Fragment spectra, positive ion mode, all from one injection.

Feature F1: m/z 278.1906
strong (>30%): 278.1916 [C20H24N+ precursor]
medium (5-30%): 233.1313 [C18H17+] 117.0700 [C9H9+] 91.0547 [C7H7+] 105.0692 [C8H9+] 191.0872 218.1068 204.0915 205.1013 [C16H13+]
weak (<5%): 118.0716 155.0862 [C12H11+] 179.0832 192.0890 178.0809
-> Ion formula C20H24N+; adduct and structure open. Likely class: Dibenzocycloheptenes. It comes off at 4.2 min.

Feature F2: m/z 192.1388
strong (>30%): 192.1384 [C12H18NO+ precursor] 119.0490 [C8H7O+]
medium (5-30%): 91.0546 [C7H7+] 120.0580 133.0632 [C9H9O+] 161.0541 131.9305 175.0946 170.9734
-> Ion formula C12H18NO+; adduct and structure open. It comes off at 4.4 min.

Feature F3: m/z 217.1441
strong (>30%): 217.1438 [C11H21O4+ precursor]
medium (5-30%): 125.0961 [C8H13O+] 153.0911 [C9H13O2+] 97.1021 [C7H13+] 135.0791 [C9H11O+] 171.1006 [C9H15O3+] 199.1323 [C11H19O3+] 171.1388 [C10H19O2+] 107.0865 [C8H11+] 189.1142
weak (<5%): 154.0923 98.1094 80.8925 200.1418
-> Ion formula C11H21O4+; adduct and structure open. It comes off at 4.4 min.

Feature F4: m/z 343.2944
strong (>30%): 240.2318 [C15H30NO+] 241.2374
medium (5-30%): 343.2966 [C19H39N2O3+ precursor] 156.1894 198.0168 233.0844 267.1776 243.0278 107.0540 109.0989 163.0786 227.1228 283.2667 188.0441
-> Ion formula C19H39N2O3+; adduct and structure open. Likely class: Carboxylic acids and derivatives. It comes off at 4.7 min.

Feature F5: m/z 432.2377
strong (>30%): 119.0857 [C9H11+] 415.2128 [C24H31O6+] 416.2155 135.0803 [C9H11O+]
medium (5-30%): 136.0833 129.0555 [C6H9O3+] 120.0883 281.1394 [C15H21O5+] 111.0439 [C6H7O2+] 147.0623 119.1103 91.0545 [C7H7+] 282.1394 211.0653
-> Ion formula C24H34NO6+; adduct and structure open. It comes off at 5.4 min.

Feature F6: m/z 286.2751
strong (>30%): 268.2630 [C17H34NO+] 269.2734
medium (5-30%): 250.2586 121.0994 109.1084 238.2759 233.1940 238.2512 [C16H32N+] 267.3307 268.8624 180.9778 197.1926 209.0083
weak (<5%): 100.0714
-> C17H36NO2+; most likely C17H35NO2 as [M+H]+. No structure assigned. It comes off at 5.4 min.

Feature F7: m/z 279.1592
strong (>30%): 149.0230 [C8H5O3+]
medium (5-30%): 167.0367 246.1465 118.1360 123.1138 163.1423 173.0228 279.1618 [C16H23O4+ precursor] 150.0270 205.0853 [C12H13O3+] 137.0950 [C9H13O+] 123.0785 140.9980 104.9928
-> C16H23O4+; most likely C16H22O4 as [M+H]+. No structure assigned. Likely class: Benzene and substituted derivatives. It comes off at 6.5 min.

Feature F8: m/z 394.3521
strong (>30%): 377.3260 [C21H45O5+]
medium (5-30%): 195.1225 [C8H19O5+] 378.3282 133.0854 89.0605 196.1262 151.1004 394.3492 [C21H48NO5+ precursor] 134.0897 183.2124
weak (<5%): 81.0649 334.9892 377.2858 83.0512
-> C21H48NO5+; most likely C21H44O5 as [M+NH4]+. No structure assigned. Likely class: Organooxygen compounds. It comes off at 7.3 min.
Ranked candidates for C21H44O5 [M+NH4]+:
2-[2-[2-(2-tridecoxyethoxy)ethoxy]ethoxy]ethanol, CCCCCCCCCCCCCOCCOCCOCCOCCO (0.24)
2-[2-[2-[2-(11-methyldodecoxy)ethoxy]ethoxy]ethoxy]ethanol, CC(C)CCCCCCCCCCOCCOCCOCCOCCO (0.10)
CCCCCCCCCC(C)CCOCCOCCOCCOCCO (in silico) (0.03)
something else (0.63)

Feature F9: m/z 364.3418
strong (>30%): 347.3166 [C20H43O4+] 151.0975 [C6H15O4+]
medium (5-30%): 348.3171 133.0867 89.0594 127.1482 [C9H19+] 99.1165 [C7H15+] 107.0685 349.3157
weak (<5%): 285.2797 [C18H37O2+] 152.0998 151.1279 364.3374 [C20H46NO4+ precursor] 240.2034
-> C20H46NO4+; most likely C20H42O4 as [M+NH4]+. No structure assigned. Likely class: Organooxygen compounds. It comes off at 7.7 min.
Ranked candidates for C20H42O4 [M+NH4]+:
2-[2-(2-tetradecoxyethoxy)ethoxy]ethanol, CCCCCCCCCCCCCCOCCOCCOCCO (0.47)
something else (0.53)

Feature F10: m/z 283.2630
strong (>30%): 265.2537 [C18H33O+] 283.2630 [C18H35O2+ precursor] 247.2402 [C18H31+] 129.0986 153.1262 [C10H17O+] 171.1418 149.1333 [C11H17+] 163.1434 115.0749 [C6H11O2+]
medium (5-30%): 81.0704 [C6H9+] 125.0938 266.2592 109.1012 [C8H13+] 123.1174 [C9H15+]
-> [M+H]+ of FA 18:1, C18H34O2. It comes off at 8.0 min.

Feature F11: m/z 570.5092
strong (>30%): 552.5014 [C34H66NO4+] 280.2614 [C18H34NO+] 262.2540 [C18H32N+] 553.5012
medium (5-30%): 298.2722 [C18H36NO2+] 534.4825 281.2713 314.2692 [C18H36NO3+] 264.2689 [C18H34N+] 263.2426 554.5212 568.4337 247.2394 481.0923
-> Best ion formula, uncertain: C34H68NO5+. It comes off at 9.0 min.

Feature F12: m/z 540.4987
strong (>30%): 250.2548 [C17H32N+] 522.4869 [C33H64NO3+] 504.4779 [C33H62NO2+] 523.4863
medium (5-30%): 238.2572 268.2632 [C17H34NO+] 251.2598 264.2680 [C18H34N+] 239.2550 184.8858 524.5017 210.8895 492.4691 225.9236
-> Ion formula C33H66NO4+; adduct and structure open. It comes off at 9.7 min.

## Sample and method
Organism or sample type: Homo sapiens
Instrument: maXis
This injection: material: skin swab, Foot; method: C18 positive ESI, maXis Q-TOF; treatment: personal products before study; time: week 0.5; clinical group: healthy
Title: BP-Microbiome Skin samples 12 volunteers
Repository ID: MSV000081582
